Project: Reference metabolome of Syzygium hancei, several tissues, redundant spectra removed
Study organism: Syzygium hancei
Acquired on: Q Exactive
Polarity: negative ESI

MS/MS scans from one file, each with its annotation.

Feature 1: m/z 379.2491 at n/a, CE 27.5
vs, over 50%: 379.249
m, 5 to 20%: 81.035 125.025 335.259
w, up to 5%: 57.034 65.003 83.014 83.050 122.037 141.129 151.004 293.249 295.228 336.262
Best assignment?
Composition C22H35O5-; not identified further. Class: Fatty Acyls. (p = 1.00).
Peak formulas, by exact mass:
57.034 C3H5O-
65.003 C4HO-
81.035 C5H5O-
83.014 C4H3O2-
83.050 C5H7O-
122.037 C7H6O2-•
125.025 C6H5O3-
141.129 C9H17O-
293.249 C19H33O2-
295.228 C18H31O3-
335.259 C21H35O3-
379.249 C22H35O5- (precursor)

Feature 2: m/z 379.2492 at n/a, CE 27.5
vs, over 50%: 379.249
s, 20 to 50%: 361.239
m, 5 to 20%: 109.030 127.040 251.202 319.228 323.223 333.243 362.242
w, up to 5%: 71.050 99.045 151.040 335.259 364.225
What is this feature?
Composition C22H35O5-; not identified further. (p = 1.00).
Peak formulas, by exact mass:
71.050 C4H7O-
99.045 C5H7O2-
109.030 C6H5O2-
127.040 C6H7O3-
151.040 C8H7O3-
251.202 C16H27O2-
319.228 C20H31O3-
323.223 C19H31O4-
333.243 C21H33O3-
335.259 C21H35O3-
361.239 C22H33O4-
364.225 C21H32O5-•
379.249 C22H35O5- (precursor)

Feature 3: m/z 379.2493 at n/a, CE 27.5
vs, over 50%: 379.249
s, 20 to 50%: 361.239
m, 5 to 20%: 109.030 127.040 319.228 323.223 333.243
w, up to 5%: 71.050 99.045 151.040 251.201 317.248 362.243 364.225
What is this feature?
Composition C22H35O5-; not identified further. (p = 1.00).
Peak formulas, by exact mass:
71.050 C4H7O-
99.045 C5H7O2-
109.030 C6H5O2-
127.040 C6H7O3-
151.040 C8H7O3-
317.248 C21H33O2-
319.228 C20H31O3-
323.223 C19H31O4-
333.243 C21H33O3-
361.239 C22H33O4-
364.225 C21H32O5-•
379.249 C22H35O5- (precursor)

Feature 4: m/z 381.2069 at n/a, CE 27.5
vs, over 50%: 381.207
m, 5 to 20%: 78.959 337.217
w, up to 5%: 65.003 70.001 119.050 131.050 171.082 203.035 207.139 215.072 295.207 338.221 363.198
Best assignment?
Composition C24H29O4-; not identified further. (p = 0.99).
Peak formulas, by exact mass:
65.003 C4HO-
119.050 C8H7O-
131.050 C9H7O-
171.082 C12H11O-
203.035 C11H7O4-
207.139 C13H19O2-
215.072 C13H11O3-
295.207 C21H27O-
337.217 C23H29O2-
363.198 C24H27O3-
381.207 C24H29O4- (precursor)

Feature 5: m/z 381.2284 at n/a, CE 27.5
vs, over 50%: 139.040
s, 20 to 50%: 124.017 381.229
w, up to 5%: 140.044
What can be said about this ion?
C21H33O6-; most likely C21H34O6 as [M-H]-. No structure assigned. (p = 0.97).
Peak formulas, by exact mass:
124.017 C6H4O3-•
139.040 C7H7O3-
381.229 C21H33O6- (precursor)

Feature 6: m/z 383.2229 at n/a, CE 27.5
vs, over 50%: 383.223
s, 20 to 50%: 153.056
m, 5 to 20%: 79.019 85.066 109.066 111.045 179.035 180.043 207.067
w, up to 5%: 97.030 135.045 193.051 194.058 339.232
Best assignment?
C24H31O4-; most likely C24H32O4 as [M-H]-. No structure assigned. (p = 0.97).
Peak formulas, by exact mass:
79.019 C5H3O-
85.066 C5H9O-
97.030 C5H5O2-
109.066 C7H9O-
111.045 C6H7O2-
135.045 C8H7O2-
153.056 C8H9O3-
179.035 C9H7O4-
180.043 C9H8O4-•
193.051 C10H9O4-
194.058 C10H10O4-•
207.067 C11H11O4-
383.223 C24H31O4- (precursor)
Structure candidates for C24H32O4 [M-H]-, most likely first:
Cc1c(O)c(C)c(O)c(C(=O)CCCCCCCCCc2ccccc2)c1O (in silico) 0.10
CCC=CCC=CCC=CCC=CCCC(=O)c1c(O)c(C)c(O)c(C)c1O (in silico) 0.03
not listed 0.87

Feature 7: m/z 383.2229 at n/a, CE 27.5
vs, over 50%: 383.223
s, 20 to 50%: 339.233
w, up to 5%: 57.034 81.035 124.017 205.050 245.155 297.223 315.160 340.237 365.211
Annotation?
C24H31O4-; most likely C24H32O4 as [M-H]-. No structure assigned. (p = 0.98).
Peak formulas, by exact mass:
57.034 C3H5O-
81.035 C5H5O-
205.050 C11H9O4-
245.155 C16H21O2-
297.223 C21H29O-
315.160 C19H23O4-
339.233 C23H31O2-
383.223 C24H31O4- (precursor)

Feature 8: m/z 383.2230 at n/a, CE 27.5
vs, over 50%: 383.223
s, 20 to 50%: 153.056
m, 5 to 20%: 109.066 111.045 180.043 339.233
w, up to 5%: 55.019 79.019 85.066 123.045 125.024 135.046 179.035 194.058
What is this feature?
C24H31O4-; most likely C24H32O4 as [M-H]-. No structure assigned. (p = 0.99).
Peak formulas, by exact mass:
55.019 C3H3O-
79.019 C5H3O-
85.066 C5H9O-
109.066 C7H9O-
111.045 C6H7O2-
123.045 C7H7O2-
125.024 C6H5O3-
135.046 C8H7O2-
153.056 C8H9O3-
179.035 C9H7O4-
180.043 C9H8O4-•
194.058 C10H10O4-•
339.233 C23H31O2-
383.223 C24H31O4- (precursor)
Structure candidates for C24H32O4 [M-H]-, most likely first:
Cc1c(O)c(C)c(O)c(C(=O)CCCCCCCCCc2ccccc2)c1O (in silico) 0.10
CCC=CCC=CCC=CCC=CCCC(=O)c1c(O)c(C)c(O)c(C)c1O (in silico) 0.03
not listed 0.87

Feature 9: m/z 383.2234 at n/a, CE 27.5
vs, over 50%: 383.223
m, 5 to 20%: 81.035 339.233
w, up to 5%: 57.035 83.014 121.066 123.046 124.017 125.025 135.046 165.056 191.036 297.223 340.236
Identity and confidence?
C24H31O4-; most likely C24H32O4 as [M-H]-. No structure assigned. Class: Organooxygen compounds. (p = 0.96).
Peak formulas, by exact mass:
57.035 C3H5O-
81.035 C5H5O-
83.014 C4H3O2-
121.066 C8H9O-
123.046 C7H7O2-
125.025 C6H5O3-
135.046 C8H7O2-
165.056 C9H9O3-
191.036 C10H7O4-
297.223 C21H29O-
339.233 C23H31O2-
383.223 C24H31O4- (precursor)

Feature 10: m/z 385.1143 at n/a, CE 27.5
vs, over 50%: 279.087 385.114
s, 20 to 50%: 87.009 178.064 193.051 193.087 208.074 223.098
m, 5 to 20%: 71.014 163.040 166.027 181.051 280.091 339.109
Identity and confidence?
Composition C17H21O10-; not identified further. (p = 0.94).
Peak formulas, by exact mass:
71.014 C3H3O2-
87.009 C3H3O3-
163.040 C9H7O3-
166.027 C8H6O4-•
178.064 C10H10O3-•
181.051 C9H9O4-
193.051 C10H9O4-
193.087 C11H13O3-
208.074 C11H12O4-•
223.098 C12H15O4-
279.087 C14H15O6-
339.109 C16H19O8-
385.114 C17H21O10- (precursor)

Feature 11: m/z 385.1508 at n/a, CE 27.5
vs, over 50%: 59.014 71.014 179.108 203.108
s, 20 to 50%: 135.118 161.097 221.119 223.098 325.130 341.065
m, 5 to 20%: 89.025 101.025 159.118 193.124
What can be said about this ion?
Composition C18H25O9-; not identified further. (p = 0.98).
Peak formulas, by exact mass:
59.014 C2H3O2-
71.014 C3H3O2-
89.025 C3H5O3-
101.025 C4H5O3-
135.118 C10H15-
159.118 C12H15-
161.097 C11H13O-
179.108 C11H15O2-
193.124 C12H17O2-
203.108 C13H15O2-
221.119 C13H17O3-
223.098 C12H15O4-
325.130 C16H21O7-

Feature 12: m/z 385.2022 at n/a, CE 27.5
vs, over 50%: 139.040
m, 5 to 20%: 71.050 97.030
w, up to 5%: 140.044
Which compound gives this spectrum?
C23H29O5-; most likely C23H30O5 as [M-H]-. No structure assigned. (p = 0.97).
Peak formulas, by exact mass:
71.050 C4H7O-
97.030 C5H5O2-
139.040 C7H7O3-

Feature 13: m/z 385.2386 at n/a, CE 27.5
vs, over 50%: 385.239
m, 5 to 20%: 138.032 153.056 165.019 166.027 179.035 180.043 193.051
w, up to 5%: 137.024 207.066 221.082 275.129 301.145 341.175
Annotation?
C24H33O4-; most likely C24H34O4 as [M-H]-. No structure assigned. Class: Organooxygen compounds. (p = 0.97).
Peak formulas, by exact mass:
137.024 C7H5O3-
138.032 C7H6O3-•
153.056 C8H9O3-
165.019 C8H5O4-
166.027 C8H6O4-•
179.035 C9H7O4-
180.043 C9H8O4-•
193.051 C10H9O4-
207.066 C11H11O4-
221.082 C12H13O4-
275.129 C16H19O4-
301.145 C18H21O4-
385.239 C24H33O4- (precursor)
Structure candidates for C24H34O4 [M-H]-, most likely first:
CCC=CCC=CCC=CCCCCCC(=O)c1c(O)cc(OC)c(C)c1O (in silico) 0.11
CCC=CCC=CCC=CCCCCCC(=O)c1c(OC)cc(O)c(C)c1O (in silico) 0.05
not listed 0.84

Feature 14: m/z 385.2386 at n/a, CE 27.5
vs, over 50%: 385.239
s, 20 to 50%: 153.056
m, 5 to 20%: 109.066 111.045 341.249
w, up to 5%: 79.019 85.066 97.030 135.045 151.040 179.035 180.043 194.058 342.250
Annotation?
C24H33O4-; most likely C24H34O4 as [M-H]-. No structure assigned. (p = 1.00).
Peak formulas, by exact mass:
79.019 C5H3O-
85.066 C5H9O-
97.030 C5H5O2-
109.066 C7H9O-
111.045 C6H7O2-
135.045 C8H7O2-
151.040 C8H7O3-
153.056 C8H9O3-
179.035 C9H7O4-
180.043 C9H8O4-•
341.249 C23H33O2-
385.239 C24H33O4- (precursor)
Structure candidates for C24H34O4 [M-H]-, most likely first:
CCC=CCC=CCC=CCCCCCC(=O)c1c(O)c(C)c(O)c(C)c1O (in silico) 0.15
not listed 0.85

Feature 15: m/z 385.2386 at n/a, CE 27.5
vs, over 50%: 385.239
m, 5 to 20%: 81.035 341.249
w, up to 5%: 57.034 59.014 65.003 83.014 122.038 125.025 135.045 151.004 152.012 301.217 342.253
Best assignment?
C24H33O4-; most likely C24H34O4 as [M-H]-. No structure assigned. Class: Organooxygen compounds. (p = 0.99).
Peak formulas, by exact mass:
57.034 C3H5O-
59.014 C2H3O2-
65.003 C4HO-
81.035 C5H5O-
83.014 C4H3O2-
122.038 C7H6O2-•
125.025 C6H5O3-
135.045 C8H7O2-
301.217 C20H29O2-
341.249 C23H33O2-
385.239 C24H33O4- (precursor)
Structure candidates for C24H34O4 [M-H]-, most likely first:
Moniliferanone C, CCC=CCC=CCC=CCCCCCCCC(=O)c1c(O)cc(O)cc1O 0.32
not listed 0.68

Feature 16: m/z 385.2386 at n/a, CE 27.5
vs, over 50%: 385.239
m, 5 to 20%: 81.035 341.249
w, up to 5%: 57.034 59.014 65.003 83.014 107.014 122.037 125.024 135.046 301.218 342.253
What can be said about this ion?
C24H33O4-; most likely C24H34O4 as [M-H]-. No structure assigned. Class: Organooxygen compounds. (p = 0.99).
Peak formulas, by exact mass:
57.034 C3H5O-
59.014 C2H3O2-
65.003 C4HO-
81.035 C5H5O-
83.014 C4H3O2-
122.037 C7H6O2-•
125.024 C6H5O3-
135.046 C8H7O2-
301.218 C20H29O2-
341.249 C23H33O2-
385.239 C24H33O4- (precursor)
Structure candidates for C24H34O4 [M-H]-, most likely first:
Moniliferanone C, CCC=CCC=CCC=CCCCCCCCC(=O)c1c(O)cc(O)cc1O 0.32
not listed 0.68

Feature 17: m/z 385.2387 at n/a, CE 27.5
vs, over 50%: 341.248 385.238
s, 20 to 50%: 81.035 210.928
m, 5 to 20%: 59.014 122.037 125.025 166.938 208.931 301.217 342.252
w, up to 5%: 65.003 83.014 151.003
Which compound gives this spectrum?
C24H33O4-; most likely C24H34O4 as [M-H]-. No structure assigned. Class: Organooxygen compounds. (p = 0.96).
Peak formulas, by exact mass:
59.014 C2H3O2-
65.003 C4HO-
81.035 C5H5O-
83.014 C4H3O2-
125.025 C6H5O3-
301.217 C20H29O2-
341.248 C23H33O2-
385.238 C24H33O4- (precursor)
Structure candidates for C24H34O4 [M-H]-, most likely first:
Moniliferanone C, CCC=CCC=CCC=CCCCCCCCC(=O)c1c(O)cc(O)cc1O 0.32
not listed 0.68

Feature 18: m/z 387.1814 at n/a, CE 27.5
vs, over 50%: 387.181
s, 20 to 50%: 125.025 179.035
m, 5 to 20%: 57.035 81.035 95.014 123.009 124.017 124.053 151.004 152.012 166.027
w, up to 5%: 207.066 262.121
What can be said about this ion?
C22H27O6-; most likely C22H28O6 as [M-H]-. No structure assigned. (p = 0.99).
Peak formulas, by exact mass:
57.035 C3H5O-
81.035 C5H5O-
95.014 C5H3O2-
124.017 C6H4O3-•
124.053 C7H8O2-•
125.025 C6H5O3-
152.012 C7H4O4-•
166.027 C8H6O4-•
179.035 C9H7O4-
207.066 C11H11O4-
387.181 C22H27O6- (precursor)

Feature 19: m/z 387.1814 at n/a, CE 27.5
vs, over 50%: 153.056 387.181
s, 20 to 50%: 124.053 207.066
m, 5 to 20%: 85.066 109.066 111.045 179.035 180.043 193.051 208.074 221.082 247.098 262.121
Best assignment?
C22H27O6-; most likely C22H28O6 as [M-H]-. No structure assigned. (p = 0.98).
Peak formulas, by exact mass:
85.066 C5H9O-
109.066 C7H9O-
111.045 C6H7O2-
124.053 C7H8O2-•
153.056 C8H9O3-
179.035 C9H7O4-
180.043 C9H8O4-•
193.051 C10H9O4-
207.066 C11H11O4-
221.082 C12H13O4-
247.098 C14H15O4-
387.181 C22H27O6- (precursor)

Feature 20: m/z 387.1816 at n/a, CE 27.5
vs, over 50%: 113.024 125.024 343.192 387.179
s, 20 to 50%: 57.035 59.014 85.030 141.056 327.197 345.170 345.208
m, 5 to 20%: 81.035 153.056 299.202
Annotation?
C22H27O6-; most likely C22H28O6 as [M-H]-. No structure assigned. (p = 0.94).
Peak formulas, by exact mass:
57.035 C3H5O-
59.014 C2H3O2-
81.035 C5H5O-
85.030 C4H5O2-
113.024 C5H5O3-
125.024 C6H5O3-
141.056 C7H9O3-
153.056 C8H9O3-
299.202 C20H27O2-
343.192 C21H27O4-
387.179 C22H27O6- (precursor)

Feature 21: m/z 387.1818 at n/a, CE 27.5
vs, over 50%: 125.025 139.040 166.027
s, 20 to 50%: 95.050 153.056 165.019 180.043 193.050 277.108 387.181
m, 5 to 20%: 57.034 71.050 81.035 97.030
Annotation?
C22H27O6-; most likely C22H28O6 as [M-H]-. No structure assigned. (p = 0.77).
Peak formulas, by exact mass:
57.034 C3H5O-
71.050 C4H7O-
81.035 C5H5O-
95.050 C6H7O-
97.030 C5H5O2-
125.025 C6H5O3-
139.040 C7H7O3-
153.056 C8H9O3-
165.019 C8H5O4-
166.027 C8H6O4-•
180.043 C9H8O4-•
193.050 C10H9O4-
277.108 C15H17O5-
387.181 C22H27O6- (precursor)

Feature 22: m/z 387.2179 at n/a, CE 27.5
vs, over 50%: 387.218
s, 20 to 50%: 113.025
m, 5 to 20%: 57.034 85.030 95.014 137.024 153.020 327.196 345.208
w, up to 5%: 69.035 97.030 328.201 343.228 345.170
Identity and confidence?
Composition C23H31O5-; not identified further. (p = 1.00).
Peak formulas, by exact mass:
57.034 C3H5O-
69.035 C4H5O-
85.030 C4H5O2-
95.014 C5H3O2-
97.030 C5H5O2-
113.025 C5H5O3-
137.024 C7H5O3-
153.020 C7H5O4-
327.196 C21H27O3-
343.228 C22H31O3-
345.208 C21H29O4-
387.218 C23H31O5- (precursor)

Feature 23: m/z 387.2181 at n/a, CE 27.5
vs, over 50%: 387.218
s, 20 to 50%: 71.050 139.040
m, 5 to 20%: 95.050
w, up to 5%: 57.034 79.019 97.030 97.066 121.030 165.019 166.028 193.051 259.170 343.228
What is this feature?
Composition C23H31O5-; not identified further. (p = 0.98).
Peak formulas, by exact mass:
57.034 C3H5O-
71.050 C4H7O-
79.019 C5H3O-
95.050 C6H7O-
97.030 C5H5O2-
97.066 C6H9O-
121.030 C7H5O2-
139.040 C7H7O3-
165.019 C8H5O4-
193.051 C10H9O4-
259.170 C17H23O2-
343.228 C22H31O3-
387.218 C23H31O5- (precursor)

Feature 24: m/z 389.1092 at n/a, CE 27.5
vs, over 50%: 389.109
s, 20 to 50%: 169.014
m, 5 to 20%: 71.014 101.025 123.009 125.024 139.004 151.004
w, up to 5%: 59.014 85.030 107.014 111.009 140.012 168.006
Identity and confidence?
C16H21O11-; most likely C16H22O11 as [M-H]-. No structure assigned. (p = 1.00).
Peak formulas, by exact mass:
59.014 C2H3O2-
71.014 C3H3O2-
85.030 C4H5O2-
101.025 C4H5O3-
111.009 C5H3O3-
125.024 C6H5O3-
140.012 C6H4O4-•
168.006 C7H4O5-•
169.014 C7H5O5-
389.109 C16H21O11- (precursor)
Structure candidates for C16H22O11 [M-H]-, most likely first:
CC(O)COC1OC(COC(=O)c2cc(O)c(O)c(O)c2)C(O)C(O)C1O 0.14
CC(CO)OC1OC(COC(=O)c2cc(O)c(O)c(O)c2)C(O)C(O)C1O (in silico) 0.05
not listed 0.81

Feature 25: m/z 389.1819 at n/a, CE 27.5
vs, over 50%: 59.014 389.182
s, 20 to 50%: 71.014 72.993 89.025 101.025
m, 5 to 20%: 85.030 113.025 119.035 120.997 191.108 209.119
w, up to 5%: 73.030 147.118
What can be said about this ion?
C18H29O9-; most likely C18H30O9 as [M-H]-. No structure assigned. Class: Fatty Acyls. (p = 0.96).
Peak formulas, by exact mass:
59.014 C2H3O2-
71.014 C3H3O2-
72.993 C2HO3-
73.030 C3H5O2-
85.030 C4H5O2-
89.025 C3H5O3-
101.025 C4H5O3-
113.025 C5H5O3-
119.035 C4H7O4-
147.118 C11H15-
191.108 C12H15O2-
209.119 C12H17O3-
389.182 C18H29O9- (precursor)

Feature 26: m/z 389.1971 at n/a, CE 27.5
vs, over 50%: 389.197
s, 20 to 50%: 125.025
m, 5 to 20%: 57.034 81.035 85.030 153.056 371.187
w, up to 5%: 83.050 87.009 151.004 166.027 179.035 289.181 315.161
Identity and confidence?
C22H29O6-; most likely C22H30O6 as [M-H]-. No structure assigned. (p = 0.94).
Peak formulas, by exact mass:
57.034 C3H5O-
81.035 C5H5O-
83.050 C5H7O-
85.030 C4H5O2-
87.009 C3H3O3-
125.025 C6H5O3-
153.056 C8H9O3-
166.027 C8H6O4-•
179.035 C9H7O4-
289.181 C18H25O3-
315.161 C19H23O4-
371.187 C22H27O5-
389.197 C22H29O6- (precursor)

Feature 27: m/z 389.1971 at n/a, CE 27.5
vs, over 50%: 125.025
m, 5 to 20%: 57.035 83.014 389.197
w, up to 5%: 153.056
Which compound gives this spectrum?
C22H29O6-; most likely C22H30O6 as [M-H]-. No structure assigned. (p = 0.99).
Peak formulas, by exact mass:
57.035 C3H5O-
83.014 C4H3O2-
125.025 C6H5O3-
153.056 C8H9O3-
389.197 C22H29O6- (precursor)

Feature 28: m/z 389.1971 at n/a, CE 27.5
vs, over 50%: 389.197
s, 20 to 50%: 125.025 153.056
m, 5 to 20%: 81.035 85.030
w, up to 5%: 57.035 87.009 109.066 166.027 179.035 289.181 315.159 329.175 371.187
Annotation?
Composition C22H29O6-; not identified further. (p = 1.00).
Peak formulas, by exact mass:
57.035 C3H5O-
81.035 C5H5O-
85.030 C4H5O2-
87.009 C3H3O3-
109.066 C7H9O-
125.025 C6H5O3-
153.056 C8H9O3-
166.027 C8H6O4-•
179.035 C9H7O4-
289.181 C18H25O3-
371.187 C22H27O5-
389.197 C22H29O6- (precursor)

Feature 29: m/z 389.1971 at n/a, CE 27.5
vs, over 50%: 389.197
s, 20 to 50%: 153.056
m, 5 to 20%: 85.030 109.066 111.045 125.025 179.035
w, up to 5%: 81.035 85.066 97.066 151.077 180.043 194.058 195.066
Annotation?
C22H29O6-; most likely C22H30O6 as [M-H]-. No structure assigned. (p = 0.95).
Peak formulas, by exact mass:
81.035 C5H5O-
85.030 C4H5O2-
85.066 C5H9O-
97.066 C6H9O-
109.066 C7H9O-
111.045 C6H7O2-
125.025 C6H5O3-
151.077 C9H11O2-
153.056 C8H9O3-
179.035 C9H7O4-
195.066 C10H11O4-
389.197 C22H29O6- (precursor)

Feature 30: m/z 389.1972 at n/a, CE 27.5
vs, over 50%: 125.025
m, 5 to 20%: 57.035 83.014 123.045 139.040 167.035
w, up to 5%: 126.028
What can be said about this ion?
C22H29O6-; most likely C22H30O6 as [M-H]-. No structure assigned. (p = 0.99).
Peak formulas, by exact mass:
57.035 C3H5O-
83.014 C4H3O2-
123.045 C7H7O2-
125.025 C6H5O3-
139.040 C7H7O3-
167.035 C8H7O4-

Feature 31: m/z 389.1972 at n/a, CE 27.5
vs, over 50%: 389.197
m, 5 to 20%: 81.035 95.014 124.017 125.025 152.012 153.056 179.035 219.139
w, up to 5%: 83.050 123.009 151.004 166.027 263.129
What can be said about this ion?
C22H29O6-; most likely C22H30O6 as [M-H]-. No structure assigned. (p = 0.98).
Peak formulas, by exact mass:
81.035 C5H5O-
83.050 C5H7O-
95.014 C5H3O2-
124.017 C6H4O3-•
125.025 C6H5O3-
152.012 C7H4O4-•
153.056 C8H9O3-
166.027 C8H6O4-•
179.035 C9H7O4-
219.139 C14H19O2-
263.129 C15H19O4-
389.197 C22H29O6- (precursor)

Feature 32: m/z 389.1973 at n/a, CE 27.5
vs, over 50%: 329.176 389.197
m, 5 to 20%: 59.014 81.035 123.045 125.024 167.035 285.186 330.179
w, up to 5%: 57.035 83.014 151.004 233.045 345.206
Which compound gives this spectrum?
Composition C22H29O6-; not identified further. (p = 1.00).
Peak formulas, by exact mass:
57.035 C3H5O-
59.014 C2H3O2-
81.035 C5H5O-
83.014 C4H3O2-
123.045 C7H7O2-
125.024 C6H5O3-
167.035 C8H7O4-
285.186 C19H25O2-
329.176 C20H25O4-
389.197 C22H29O6- (precursor)

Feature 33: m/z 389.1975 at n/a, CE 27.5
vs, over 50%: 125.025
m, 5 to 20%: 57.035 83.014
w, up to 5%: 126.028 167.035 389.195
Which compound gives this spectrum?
C22H29O6-; most likely C22H30O6 as [M-H]-. No structure assigned. (p = 0.99).
Peak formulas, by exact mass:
57.035 C3H5O-
83.014 C4H3O2-
125.025 C6H5O3-
167.035 C8H7O4-
389.195 C22H29O6- (precursor)
